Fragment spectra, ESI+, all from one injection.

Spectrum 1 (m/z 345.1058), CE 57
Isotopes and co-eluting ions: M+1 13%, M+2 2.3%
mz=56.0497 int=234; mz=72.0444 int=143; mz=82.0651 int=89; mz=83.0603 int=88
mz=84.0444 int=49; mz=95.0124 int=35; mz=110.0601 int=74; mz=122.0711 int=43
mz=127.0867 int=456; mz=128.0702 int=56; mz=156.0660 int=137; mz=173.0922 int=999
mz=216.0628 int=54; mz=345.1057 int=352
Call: C10H22N2O9P+; most likely C10H21N2O9P as [M+H]+. No structure assigned. Elutes at 9.7 min.
Fragment ions: 345.1057 C10H22N2O9P+ (precursor); 216.0628 C5H15NO6P+; 173.0922 C7H13N2O3+; 156.0660 C7H10NO3+; 128.0702 C6H10NO2+; 127.0867 C6H11N2O+; 110.0601 C6H8NO+; 84.0444 C4H6NO+; 83.0603 C4H7N2+; 82.0651 C5H8N+; 72.0444 C3H6NO+; 56.0497 C3H6N+
Structure candidates for C10H21N2O9P [M+H]+, most likely first: 21% NC(CCC(=O)NCCOP(=O)(O)OCC(O)CO)C(=O)O (in silico); 79% something else

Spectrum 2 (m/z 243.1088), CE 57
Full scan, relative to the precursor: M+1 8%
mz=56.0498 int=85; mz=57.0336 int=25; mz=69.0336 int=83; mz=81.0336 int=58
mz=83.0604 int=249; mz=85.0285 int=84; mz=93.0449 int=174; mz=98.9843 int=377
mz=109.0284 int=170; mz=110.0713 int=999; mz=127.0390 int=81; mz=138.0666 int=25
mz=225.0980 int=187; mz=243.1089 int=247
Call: The ion is C9H15N4O4+. Elutes at 9.7 min.
Fragment ions: 243.1089 C9H15N4O4+ (precursor); 225.0980 C9H13N4O3+ (loss of H2O); 127.0390 C6H7O3+; 110.0713 C5H8N3+; 109.0284 C6H5O2+; 93.0449 C5H5N2+; 85.0285 C4H5O2+; 83.0604 C4H7N2+; 81.0336 C5H5O+; 69.0336 C4H5O+; 56.0498 C3H6N+

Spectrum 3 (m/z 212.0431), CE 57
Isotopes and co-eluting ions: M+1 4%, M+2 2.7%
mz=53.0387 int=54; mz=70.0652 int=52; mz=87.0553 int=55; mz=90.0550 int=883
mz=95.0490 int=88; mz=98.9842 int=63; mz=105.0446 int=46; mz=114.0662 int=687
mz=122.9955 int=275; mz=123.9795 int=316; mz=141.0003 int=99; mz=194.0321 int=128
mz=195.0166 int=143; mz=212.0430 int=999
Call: [M+H]+ of Phosphocreatine (C4H10N3O5P); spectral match. CN(CC(=O)O)C(=N)NP(=O)(O)O. Elutes at 9.7 min.
Fragment ions: 212.0430 C4H11N3O5P+ (precursor); 195.0166 C4H8N2O5P+ (loss of NH3); 194.0321 C4H9N3O4P+ (loss of H2O); 123.9795 CH3NO4P+ (loss of C3H8N2O); 114.0662 C4H8N3O+ (loss of H3PO4); 90.0550 C3H8NO2+; 87.0553 C3H7N2O+

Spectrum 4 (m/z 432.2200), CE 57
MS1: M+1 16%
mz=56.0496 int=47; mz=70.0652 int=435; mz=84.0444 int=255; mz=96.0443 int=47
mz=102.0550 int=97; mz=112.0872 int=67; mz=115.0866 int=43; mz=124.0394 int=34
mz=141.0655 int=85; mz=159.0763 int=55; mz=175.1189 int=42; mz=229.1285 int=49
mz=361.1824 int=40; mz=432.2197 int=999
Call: C16H30N7O7+; most likely C16H29N7O7 as [M+H]+. No structure assigned. Likely class: Polypeptides. Elutes at 9.7 min.
Fragment ions: 432.2197 C16H30N7O7+ (precursor); 361.1824 C13H25N6O6+ (loss of C3H5NO); 229.1285 C7H15N7O2+•; 175.1189 C6H15N4O2+; 159.0763 C6H11N2O3+; 141.0655 C6H9N2O2+; 124.0394 C6H6NO2+; 115.0866 C5H11N2O+; 112.0872 C5H10N3+; 102.0550 C4H8NO2+; 96.0443 C5H6NO+; 84.0444 C4H6NO+; 70.0652 C4H8N+; 56.0496 C3H6N+
Structure candidates for C16H29N7O7 [M+H]+, most likely first: 7% CC(NC(=O)C(CCCNC(=N)N)NC(=O)C(CCC(=O)O)NC(=O)CN)C(=O)O (in silico); 3% CC(NC(=O)C(CCC(=O)O)NC(=O)CN)C(=O)NC(CCCNC(=N)N)C(=O)O (in silico); 90% something else

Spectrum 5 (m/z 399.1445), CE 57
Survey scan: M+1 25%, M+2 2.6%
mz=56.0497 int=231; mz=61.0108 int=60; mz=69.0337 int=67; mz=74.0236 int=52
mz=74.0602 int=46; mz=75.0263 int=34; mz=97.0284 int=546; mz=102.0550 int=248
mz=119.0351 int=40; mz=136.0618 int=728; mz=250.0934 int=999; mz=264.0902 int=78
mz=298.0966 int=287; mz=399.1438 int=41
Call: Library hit: S-adenosyl-L-methionine; C15H23N6O5S; [M]+; C[S+](CCC(N)C(=O)O)CC1OC(n2cnc3c(N)ncnc32)C(O)C1O. Elutes at 9.8 min.
Fragment ions: 399.1438 C15H23N6O5S+ (precursor); 298.0966 C11H16N5O3S+; 264.0902 C10H18NO5S+; 250.0934 C10H12N5O3+ (*CC1OC(n2cnc3c(N)ncnc32)C(O)C1O); 136.0618 C5H6N5+ protonated adenine; 102.0550 C4H8NO2+ (*CCC(N)C(=O)O); 97.0284 C5H5O2+; 75.0263 C3H7S+; 74.0602 C3H8NO+; 74.0236 C2H4NO2+; 69.0337 C4H5O+; 61.0108 C2H5S+; 56.0497 C3H6N+

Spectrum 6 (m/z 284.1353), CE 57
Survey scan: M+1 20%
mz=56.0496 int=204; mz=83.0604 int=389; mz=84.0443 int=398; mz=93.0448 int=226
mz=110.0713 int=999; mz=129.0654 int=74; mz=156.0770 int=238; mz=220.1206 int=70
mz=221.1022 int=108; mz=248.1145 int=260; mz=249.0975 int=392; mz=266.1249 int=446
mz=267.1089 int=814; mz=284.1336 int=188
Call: C11H18N5O4+; most likely C11H17N5O4 as [M+H]+. No structure assigned. Elutes at 9.8 min.
Fragment ions: 284.1336 C11H18N5O4+ (precursor); 267.1089 C11H15N4O4+ (loss of NH3); 266.1249 C11H16N5O3+ (loss of H2O); 249.0975 C11H13N4O3+ (loss of H2O + NH3); 248.1145 C11H14N5O2+ (loss of 2 H2O); 156.0770 C6H10N3O2+; 129.0654 C5H9N2O2+; 110.0713 C5H8N3+; 93.0448 C5H5N2+; 84.0443 C4H6NO+; 83.0604 C4H7N2+; 56.0496 C3H6N+
Structure candidates for C11H17N5O4 [M+H]+, most likely first: 50% glutaminylhistidine, NC(=O)CCC(N)C(=O)NC(Cc1cnc[nH]1)C(=O)O; 50% something else

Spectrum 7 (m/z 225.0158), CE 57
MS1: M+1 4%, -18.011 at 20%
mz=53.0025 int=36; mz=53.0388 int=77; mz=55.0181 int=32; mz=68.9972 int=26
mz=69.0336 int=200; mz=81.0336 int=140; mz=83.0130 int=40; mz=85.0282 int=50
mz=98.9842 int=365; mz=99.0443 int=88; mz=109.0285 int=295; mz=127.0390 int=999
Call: The ion is C6H10O7P+. Elutes at 9.8 min.
Fragment ions: 127.0390 C6H7O3+ (loss of H3PO4); 109.0285 C6H5O2+; 99.0443 C5H7O2+; 98.9842 H4O4P+; 85.0282 C4H5O2+; 83.0130 C4H3O2+; 81.0336 C5H5O+; 69.0336 C4H5O+; 53.0388 C4H5+

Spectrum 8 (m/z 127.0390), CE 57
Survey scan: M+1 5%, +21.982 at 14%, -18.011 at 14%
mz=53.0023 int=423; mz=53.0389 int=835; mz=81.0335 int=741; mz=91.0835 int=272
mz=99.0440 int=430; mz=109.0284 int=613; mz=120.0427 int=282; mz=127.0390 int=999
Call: The ion is C6H7O3+. Elutes at 9.8 min.
Fragment ions: 127.0390 C6H7O3+ (precursor); 109.0284 C6H5O2+ (loss of H2O); 99.0440 C5H7O2+ (loss of CO); 81.0335 C5H5O+ (loss of CH2O2); 53.0389 C4H5+ (loss of C2H2O3); 53.0023 C3HO+ (loss of C3H6O2)

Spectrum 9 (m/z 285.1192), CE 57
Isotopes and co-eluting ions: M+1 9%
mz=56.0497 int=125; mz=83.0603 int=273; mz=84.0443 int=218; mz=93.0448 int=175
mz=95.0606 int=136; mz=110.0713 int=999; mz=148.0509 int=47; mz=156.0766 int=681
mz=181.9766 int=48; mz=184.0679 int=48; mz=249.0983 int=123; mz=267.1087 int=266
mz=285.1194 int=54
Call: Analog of Ser-His (NC(CO)C(=O)NC(Cc1cnc[nH]1)C(=O)O); mass difference +42.0106, +C2H2O. Likely C11H16N4O5, observed as [M+H]+. Treat the relationship as a lead only. Elutes at 9.8 min.
Fragment ions: 285.1194 C11H17N4O5+ (precursor); 267.1087 C11H15N4O4+ (loss of H2O); 249.0983 C11H13N4O3+ (loss of 2 H2O); 156.0766 C6H10N3O2+; 110.0713 C5H8N3+; 95.0606 C5H7N2+; 93.0448 C5H5N2+; 84.0443 C4H6NO+; 83.0603 C4H7N2+; 56.0497 C3H6N+

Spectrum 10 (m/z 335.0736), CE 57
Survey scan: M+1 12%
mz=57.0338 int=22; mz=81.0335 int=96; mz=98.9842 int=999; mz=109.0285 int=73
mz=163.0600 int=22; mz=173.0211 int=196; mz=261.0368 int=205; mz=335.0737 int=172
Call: C9H20O11P+; most likely C9H19O11P as [M+H]+. No structure assigned. Elutes at 9.8 min.
Fragment ions: 335.0737 C9H20O11P+ (precursor); 261.0368 C6H14O9P+ (loss of C3H6O2); 173.0211 C3H10O6P+; 109.0285 C6H5O2+; 98.9842 H4O4P+; 81.0335 C5H5O+
Structure candidates for C9H19O11P [M+H]+, most likely first: 39% Glycerylphosphoinositol, O=P(O)(OCC(O)CO)OC1C(O)C(O)C(O)C(O)C1O; 4% O=P(O)(OCC(O)CO)OC1OC(CO)C(O)C(O)C1O; 3% O=P(O)(OC(CO)CO)OC1C(O)C(O)C(O)C(O)C1O (in silico); 54% something else

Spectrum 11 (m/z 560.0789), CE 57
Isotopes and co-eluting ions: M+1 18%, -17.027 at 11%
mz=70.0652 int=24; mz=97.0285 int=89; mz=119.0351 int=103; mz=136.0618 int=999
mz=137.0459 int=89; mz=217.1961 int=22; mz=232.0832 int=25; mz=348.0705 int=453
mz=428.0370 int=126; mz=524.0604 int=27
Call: [M+H]+ of C15H23N5O14P2: Adenosine 5'-diphosphoribose, Nc1ncnc2c1ncn2C1OC(COP(=O)(O)OP(=O)(O)OCC(O)C(O)C(O)C=O)C(O)C1O, or an isomer much like it. Likely class: Purine nucleotides. Elutes at 9.8 min.
Fragment ions: 428.0370 C10H16N5O10P2+; 348.0705 C10H15N5O7P+; 137.0459 C5H5N4O+; 136.0618 C5H6N5+; 119.0351 C5H3N4+; 97.0285 C5H5O2+
Structure candidates for C15H23N5O14P2 [M+H]+, most likely first: 13% Adenosine 5'-diphosphoribose, Nc1ncnc2c1ncn2C1OC(COP(=O)(O)OP(=O)(O)OCC2OC(O)C(O)C2O)C(O)C1O; 87% something else

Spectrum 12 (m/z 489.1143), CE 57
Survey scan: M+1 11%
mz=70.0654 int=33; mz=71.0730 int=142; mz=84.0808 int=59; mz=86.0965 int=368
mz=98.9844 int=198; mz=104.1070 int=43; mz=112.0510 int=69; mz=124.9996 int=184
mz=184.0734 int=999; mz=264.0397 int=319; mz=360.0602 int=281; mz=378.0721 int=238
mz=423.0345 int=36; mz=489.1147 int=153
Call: [M]+, C14H27N4O11P2, C[N+](C)(C)CCOP(=O)(O)OP(=O)(O)OCC1OC(n2ccc(N)nc2=O)C(O)C1O, Citicoline [level 2] No standard was run, so an isomer is possible. Elutes at 9.8 min.
Fragment ions: 489.1147 C14H27N4O11P2+ (precursor); 378.0721 C10H22NO10P2+; 184.0734 C5H15NO4P+ phosphocholine head group; 124.9996 C2H6O4P+; 112.0510 C4H6N3O+ (*n1ccc(N)nc1=O); 104.1070 C5H14NO+ choline; 98.9844 H4O4P+; 86.0965 C5H12N+

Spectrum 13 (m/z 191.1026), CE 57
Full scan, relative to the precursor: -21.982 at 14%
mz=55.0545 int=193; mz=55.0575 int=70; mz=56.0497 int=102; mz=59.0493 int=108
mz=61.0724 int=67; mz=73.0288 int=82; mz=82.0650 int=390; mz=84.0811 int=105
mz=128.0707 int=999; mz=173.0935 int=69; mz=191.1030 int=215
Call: 2,6-diaminopimelic acid, C7H14N2O4, [M+H]+, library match (level 2). SMILES NC(CCCC(N)C(=O)O)C(=O)O. Elutes at 9.9 min.
Fragment ions: 191.1030 C7H15N2O4+ (precursor); 128.0707 C6H10NO2+ (loss of CH5NO2); 84.0811 C5H10N+; 82.0650 C5H8N+; 56.0497 C3H6N+; 55.0545 C4H7+

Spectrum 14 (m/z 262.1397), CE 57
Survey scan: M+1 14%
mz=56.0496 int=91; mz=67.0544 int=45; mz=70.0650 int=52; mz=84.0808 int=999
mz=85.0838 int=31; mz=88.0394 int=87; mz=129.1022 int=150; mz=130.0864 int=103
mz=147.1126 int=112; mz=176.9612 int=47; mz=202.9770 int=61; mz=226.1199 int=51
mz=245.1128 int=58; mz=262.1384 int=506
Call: C10H20N3O5+; most likely C10H19N3O5 as [M+H]+. No structure assigned. Likely class: Carboxylic acids and derivatives. Elutes at 9.9 min.
Fragment ions: 262.1384 C10H20N3O5+ (precursor); 245.1128 C10H17N2O5+ (loss of NH3); 147.1126 C6H15N2O2+; 130.0864 C6H12NO2+; 129.1022 C6H13N2O+; 88.0394 C3H6NO2+; 84.0808 C5H10N+; 70.0650 C4H8N+; 67.0544 C5H7+; 56.0496 C3H6N+
Structure candidates for C10H19N3O5 [M+H]+, most likely first: 48% Aspartylysine, NCCCCC(NC(=O)CC(N)C(=O)O)C(=O)O; 3% Alpha-Aspartyl-lysine, NCCCCC(NC(=O)C(N)CC(=O)O)C(=O)O; 49% something else

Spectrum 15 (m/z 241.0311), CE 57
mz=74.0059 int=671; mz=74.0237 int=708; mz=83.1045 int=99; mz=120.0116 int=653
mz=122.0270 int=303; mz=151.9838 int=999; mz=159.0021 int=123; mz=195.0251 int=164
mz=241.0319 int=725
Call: Cystine, C6H12N2O4S2, [M+H]+, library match (level 2). SMILES S(CC(N)C(=O)O)SCC(N)C(=O)O Regioisomers cannot be ruled out by MS2. Elutes at 9.9 min.
Fragment ions: 241.0319 C6H13N2O4S2+ (precursor); 151.9838 C3H6NO2S2+ (loss of C3H7NO2); 122.0270 C3H8NO2S+; 120.0116 C3H6NO2S+; 74.0237 C2H4NO2+; 74.0059 C2H4NS+

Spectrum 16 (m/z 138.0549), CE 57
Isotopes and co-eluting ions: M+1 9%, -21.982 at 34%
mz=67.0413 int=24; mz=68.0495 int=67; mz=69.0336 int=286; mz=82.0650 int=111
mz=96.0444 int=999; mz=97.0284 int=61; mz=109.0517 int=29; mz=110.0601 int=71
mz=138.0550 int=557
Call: The ion is C7H8NO2+. May be an in-source fragment. Elutes at 9.9 min.
Fragment ions: 138.0550 C7H8NO2+ (precursor); 110.0601 C6H8NO+ (loss of CO); 97.0284 C5H5O2+ (loss of C2H3N); 96.0444 C5H6NO+ (loss of C2H2O); 82.0650 C5H8N+ (loss of C2O2); 69.0336 C4H5O+ (loss of C3H3NO); 68.0495 C4H6N+ (loss of C3H2O2)

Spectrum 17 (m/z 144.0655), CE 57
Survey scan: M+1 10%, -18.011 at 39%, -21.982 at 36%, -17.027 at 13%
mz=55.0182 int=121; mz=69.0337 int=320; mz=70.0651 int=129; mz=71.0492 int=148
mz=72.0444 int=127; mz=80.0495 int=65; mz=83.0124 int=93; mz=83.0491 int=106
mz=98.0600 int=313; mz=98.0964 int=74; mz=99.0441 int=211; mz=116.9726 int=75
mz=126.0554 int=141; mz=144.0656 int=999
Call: The ion is C6H10NO3+. May be an in-source fragment. Elutes at 9.9 min.
Fragment ions: 144.0656 C6H10NO3+ (precursor); 126.0554 C6H8NO2+ (loss of H2O); 99.0441 C5H7O2+ (loss of CH3NO); 98.0600 C5H8NO+ (loss of CH2O2); 83.0491 C5H7O+ (loss of CH3NO2); 83.0124 C4H3O2+ (loss of C2H7NO); 80.0495 C5H6N+ (loss of CH2O2 + H2O); 72.0444 C3H6NO+ (loss of C3H4O2); 71.0492 C4H7O+ (loss of C2H3NO2); 70.0651 C4H8N+ (loss of C2H2O3); 69.0337 C4H5O+ (loss of C2H5NO2); 55.0182 C3H3O+ (loss of C3H7NO2)

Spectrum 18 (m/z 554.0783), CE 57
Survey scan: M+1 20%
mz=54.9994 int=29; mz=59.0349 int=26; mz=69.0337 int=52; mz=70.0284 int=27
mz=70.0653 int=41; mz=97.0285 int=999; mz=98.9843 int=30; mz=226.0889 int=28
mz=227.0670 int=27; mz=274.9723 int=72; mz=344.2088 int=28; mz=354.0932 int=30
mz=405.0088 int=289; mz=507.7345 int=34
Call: C14H26N3O16P2+; most likely C14H22N2O16P2 as [M+NH4]+. No structure assigned. Likely class: Pyrimidine nucleotides. Elutes at 10.0 min.
Fragment ions: 405.0088 C9H15N2O12P2+; 274.9723 C5H9O9P2+; 97.0285 C5H5O2+; 70.0653 C4H8N+; 69.0337 C4H5O+
Structure candidates for C14H22N2O16P2 [M+NH4]+, most likely first: 30% UDP-xylose, O=c1nc(O)ccn1C1OC(COP(=O)(O)OP(=O)(O)OC2OCC(O)C(O)C2O)C(O)C1O; 7% O=c1ccn(C2OC(COP(=O)(O)OP(=O)(O)OC3OC(CO)C(O)C3O)C(O)C2O)c(=O)[nH]1; 63% something else

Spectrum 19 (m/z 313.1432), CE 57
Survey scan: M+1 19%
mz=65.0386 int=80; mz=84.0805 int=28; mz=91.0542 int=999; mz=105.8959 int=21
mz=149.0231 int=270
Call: The ion is C19H21O4+. Elutes at 10.0 min.
Fragment ions: 149.0231 C8H5O3+; 91.0542 C7H7+; 65.0386 C5H5+

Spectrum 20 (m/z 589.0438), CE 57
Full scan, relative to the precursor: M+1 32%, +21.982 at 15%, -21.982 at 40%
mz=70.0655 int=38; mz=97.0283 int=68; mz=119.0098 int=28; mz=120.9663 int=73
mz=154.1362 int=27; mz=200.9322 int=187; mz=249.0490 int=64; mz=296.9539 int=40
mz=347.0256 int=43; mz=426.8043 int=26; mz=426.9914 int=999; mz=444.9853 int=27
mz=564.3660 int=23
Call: Putatively Uridine diphosphate glucose (C15H24N2O17P2, [M+Na]+): O=c1ccn(C2OC(COP(=O)(O)OP(=O)(O)OC3OC(CO)C(O)C(O)C3O)C(O)C2O)c(=O)[nH]1 Stereochemistry is not determined. Elutes at 10.0 min.
Fragment ions: 426.9914 C9H14N2NaO12P2+; 119.0098 C5H4NaO2+; 97.0283 C5H5O2+

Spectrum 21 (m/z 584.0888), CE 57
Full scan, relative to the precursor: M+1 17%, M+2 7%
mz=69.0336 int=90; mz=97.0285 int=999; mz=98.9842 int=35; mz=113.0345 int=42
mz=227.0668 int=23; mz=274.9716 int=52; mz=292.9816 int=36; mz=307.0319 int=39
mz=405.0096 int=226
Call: Level 2: Uridine diphosphate glucose | C15H24N2O17P2 | [M+NH4]+ | O=c1ccn(C2OC(COP(=O)(O)OP(=O)(O)OC3OC(CO)C(O)C(O)C3O)C(O)C2O)c(=O)[nH]1 Stereochemistry is not determined. Elutes at 10.0 min.
Fragment ions: 405.0096 C9H15N2O12P2+; 307.0319 C9H12N2O8P+; 274.9716 C5H9O9P2+; 227.0668 C9H11N2O5+; 113.0345 C4H5N2O2+; 97.0285 C5H5O2+

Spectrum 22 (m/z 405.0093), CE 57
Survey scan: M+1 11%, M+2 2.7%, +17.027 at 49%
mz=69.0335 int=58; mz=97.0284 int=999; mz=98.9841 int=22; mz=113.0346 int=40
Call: Putatively Uridine 5'-diphosphate (C9H14N2O12P2, [M+H]+): O=c1ccn(C2OC(COP(=O)(O)OP(=O)(O)O)C(O)C2O)c(=O)[nH]1 May be an in-source fragment of scan 18. Elutes at 10.0 min.
Fragment ions: 113.0346 C4H5N2O2+ (*n1ccc(=O)[nH]c1=O); 98.9841 H4O4P+; 97.0284 C5H5O2+; 69.0335 C4H5O+

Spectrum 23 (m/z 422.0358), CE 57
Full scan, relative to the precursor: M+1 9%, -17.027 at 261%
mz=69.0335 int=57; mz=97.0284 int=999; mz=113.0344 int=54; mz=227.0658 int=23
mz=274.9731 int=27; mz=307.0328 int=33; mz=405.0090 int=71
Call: [M+NH4]+, C9H14N2O12P2, O=c1ccn(C2OC(COP(=O)(O)OP(=O)(O)O)C(O)C2O)c(=O)[nH]1, Uridine 5'-diphosphate [level 2] A positional isomer or stereoisomer could give the same spectrum. Elutes at 10.1 min.
Fragment ions: 405.0090 C9H15N2O12P2+ (loss of NH3); 227.0658 C9H11N2O5+ (*CC1OC(n2ccc(=O)[nH]c2=O)C(O)C1O); 97.0284 C5H5O2+

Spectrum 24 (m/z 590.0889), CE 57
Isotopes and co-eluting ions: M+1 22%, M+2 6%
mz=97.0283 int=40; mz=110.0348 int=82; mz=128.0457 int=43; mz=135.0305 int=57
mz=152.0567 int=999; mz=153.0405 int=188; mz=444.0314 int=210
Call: Formula C16H25N5O15P2, ion [M+H]+. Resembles GDP-L-fucose (C1(COP(=O)(O)OP(=O)(O)OC2OC(C)C(O)C(O)C2O)OC(n2cnc3c(=O)nc(N)[nH]c32)C(O)C1O) but not peak for peak; possibly an isomer. Elutes at 10.1 min.
Fragment ions: 153.0405 C5H5N4O2+; 152.0567 C5H6N5O+; 135.0305 C5H3N4O+; 110.0348 C4H4N3O+; 97.0283 C5H5O2+

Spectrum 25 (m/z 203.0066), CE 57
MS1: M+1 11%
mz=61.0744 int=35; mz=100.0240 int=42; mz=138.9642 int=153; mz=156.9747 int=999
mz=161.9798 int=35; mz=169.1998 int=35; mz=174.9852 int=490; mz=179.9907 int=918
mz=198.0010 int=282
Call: No annotation. Elutes at 10.1 min.

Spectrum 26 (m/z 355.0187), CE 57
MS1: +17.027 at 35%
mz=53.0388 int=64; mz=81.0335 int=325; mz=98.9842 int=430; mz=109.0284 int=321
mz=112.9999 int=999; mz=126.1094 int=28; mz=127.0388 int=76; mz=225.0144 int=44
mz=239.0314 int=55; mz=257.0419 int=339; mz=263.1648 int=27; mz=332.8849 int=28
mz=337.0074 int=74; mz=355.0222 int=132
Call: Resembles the [M+H]+ spectrum of Inositol 3,4-bisphosphate (O=P(O)(O)OC1C(O)C(O)C(O)C(O)C1OP(=O)(O)O, m/z 341.0033); the precursor differs by +CH2. So [M+H]+ of C7H16O12P2. The formula is firmer than the structure. Elutes at 10.1 min.
Fragment ions: 355.0222 C7H17O12P2+ (precursor); 257.0419 C7H14O8P+ (loss of H3PO4); 127.0388 C6H7O3+; 112.9999 CH6O4P+; 109.0284 C6H5O2+; 98.9842 H4O4P+; 81.0335 C5H5O+

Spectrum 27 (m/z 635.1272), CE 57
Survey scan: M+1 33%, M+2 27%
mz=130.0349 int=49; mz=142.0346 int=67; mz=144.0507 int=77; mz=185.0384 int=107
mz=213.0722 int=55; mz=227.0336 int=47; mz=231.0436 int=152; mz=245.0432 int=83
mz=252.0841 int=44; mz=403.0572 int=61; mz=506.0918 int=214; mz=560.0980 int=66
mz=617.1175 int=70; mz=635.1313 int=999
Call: C27H19F3N10O4P+ fits the precursor and fragments; [M+H]+ of C27H18F3N10O4P. Structure not assigned. Elutes at 10.2 min.
Fragment ions: 635.1313 C27H19F3N10O4P+ (precursor); 617.1175 C27H17F3N10O3P+ (loss of H2O)

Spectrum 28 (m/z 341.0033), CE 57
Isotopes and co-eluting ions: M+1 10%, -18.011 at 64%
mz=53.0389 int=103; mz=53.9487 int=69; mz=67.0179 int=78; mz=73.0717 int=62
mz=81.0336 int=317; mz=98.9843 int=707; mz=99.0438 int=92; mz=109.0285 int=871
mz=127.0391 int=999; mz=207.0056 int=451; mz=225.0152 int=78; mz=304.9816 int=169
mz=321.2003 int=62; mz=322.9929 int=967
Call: C6H15O12P2+; most likely C6H14O12P2 as [M+H]+. No structure assigned. Elutes at 10.2 min.
Fragment ions: 322.9929 C6H13O11P2+ (loss of H2O); 304.9816 C6H11O10P2+ (loss of 2 H2O); 127.0391 C6H7O3+; 109.0285 C6H5O2+; 99.0438 C5H7O2+; 98.9843 H4O4P+; 81.0336 C5H5O+; 67.0179 C4H3O+; 53.0389 C4H5+
Structure candidates for C6H14O12P2 [M+H]+, most likely first: 16% 1,6-di-O-phosphono-fructose, O=C(COP(=O)(O)O)C(O)C(O)C(O)COP(=O)(O)O; 14% Fosfructose, O=P(O)(O)OCC1OC(O)(COP(=O)(O)O)C(O)C1O; 9% 1D-Myo-inositol 1,3-bisphosphate, O=P(O)(O)OC1C(O)C(O)C(O)C(OP(=O)(O)O)C1O; 7% Glucose-1,6-diphosphate, O=P(O)(O)OCC1OC(OP(=O)(O)O)C(O)C(O)C1O; 4% O=P(O)(O)OCC1OC(O)C(OP(=O)(O)O)C(O)C1O (in silico); 50% something else

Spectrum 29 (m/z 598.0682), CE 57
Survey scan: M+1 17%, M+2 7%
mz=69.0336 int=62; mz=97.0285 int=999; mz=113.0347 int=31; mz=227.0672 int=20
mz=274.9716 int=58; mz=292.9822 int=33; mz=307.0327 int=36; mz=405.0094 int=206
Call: The ion is C15H26N3O18P2+. Elutes at 10.2 min.
Fragment ions: 405.0094 C9H15N2O12P2+; 274.9716 C5H9O9P2+; 97.0285 C5H5O2+; 69.0336 C4H5O+

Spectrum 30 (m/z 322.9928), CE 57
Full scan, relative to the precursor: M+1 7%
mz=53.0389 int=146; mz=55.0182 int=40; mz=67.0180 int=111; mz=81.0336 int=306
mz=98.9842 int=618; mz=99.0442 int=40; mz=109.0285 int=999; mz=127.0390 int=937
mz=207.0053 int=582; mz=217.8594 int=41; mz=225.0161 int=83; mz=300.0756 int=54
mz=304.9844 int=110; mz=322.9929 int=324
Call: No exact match. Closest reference: Inositol 3,4-bisphosphate, O=P(O)(O)OC1C(O)C(O)C(O)C(O)C1OP(=O)(O)O ([M+H]+ 341.0033), shifted by -18.0106 (-H2O). That gives C6H13O11P2+. The scaffold is a hypothesis. Co-elutes with scan 28, which gives this ion as a fragment: possibly formed in the source. Elutes at 10.2 min.
Fragment ions: 322.9929 C6H13O11P2+ (precursor); 225.0161 C6H10O7P+ (loss of H3PO4); 127.0390 C6H7O3+; 109.0285 C6H5O2+; 99.0442 C5H7O2+; 98.9842 H4O4P+; 81.0336 C5H5O+

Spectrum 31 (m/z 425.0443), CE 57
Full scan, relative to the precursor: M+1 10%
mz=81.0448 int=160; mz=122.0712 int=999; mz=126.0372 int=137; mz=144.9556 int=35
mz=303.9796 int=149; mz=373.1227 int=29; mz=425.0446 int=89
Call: The ion is C12H19N4O7P2S+. Elutes at 10.3 min.
Fragment ions: 425.0446 C12H19N4O7P2S+ (precursor); 126.0372 C6H8NS+; 122.0712 C6H8N3+; 81.0448 C4H5N2+
Structure candidates for C12H18N4O7P2S [M+H]+, most likely first: 30% Thiamine pyrophosphate, Cc1ncc(C[n+]2csc(CCOP(=O)([O-])OP(=O)(O)O)c2C)c(N)n1; 70% something else

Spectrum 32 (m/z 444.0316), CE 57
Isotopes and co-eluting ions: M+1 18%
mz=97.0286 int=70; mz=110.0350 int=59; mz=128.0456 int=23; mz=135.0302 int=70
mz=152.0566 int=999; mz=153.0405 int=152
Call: Putatively Guanosine diphosphate (C10H15N5O11P2, [M+H]+): Nc1nc2c(ncn2C2OC(COP(=O)(O)OP(=O)(O)O)C(O)C2O)c(=O)[nH]1. Elutes at 10.3 min.
Fragment ions: 153.0405 C5H5N4O2+; 152.0566 C5H6N5O+ protonated guanine; 135.0302 C5H3N4O+; 128.0456 C4H6N3O2+; 110.0350 C4H4N3O+; 97.0286 C5H5O2+

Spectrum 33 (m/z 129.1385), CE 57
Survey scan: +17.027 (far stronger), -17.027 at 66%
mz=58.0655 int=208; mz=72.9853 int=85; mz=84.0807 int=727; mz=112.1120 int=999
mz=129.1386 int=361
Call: C7H17N2+; most likely C7H16N2 as [M+H]+. No structure assigned. Elutes at 11.0 min.
Fragment ions: 129.1386 C7H17N2+ (precursor); 112.1120 C7H14N+ (loss of NH3); 84.0807 C5H10N+ (loss of C2H7N); 58.0655 C3H8N+ (loss of C4H9N)
Structure candidates for C7H16N2 [M+H]+, most likely first: 23% 3-pyrrolidin-1-ylpropan-1-amine, NCCCN1CCCC1; 77% something else

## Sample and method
Species: Homo sapiens; Rickettsia parkeri
Acquired on: Thermo Q Exactive HF hybrid Orbitrap
Material: A549 cells
Strain: A549
Time: 4 days
Treatment: Rickettsia parkeri infection
Run details: genotype: Rickettsia parkeri & human
Project: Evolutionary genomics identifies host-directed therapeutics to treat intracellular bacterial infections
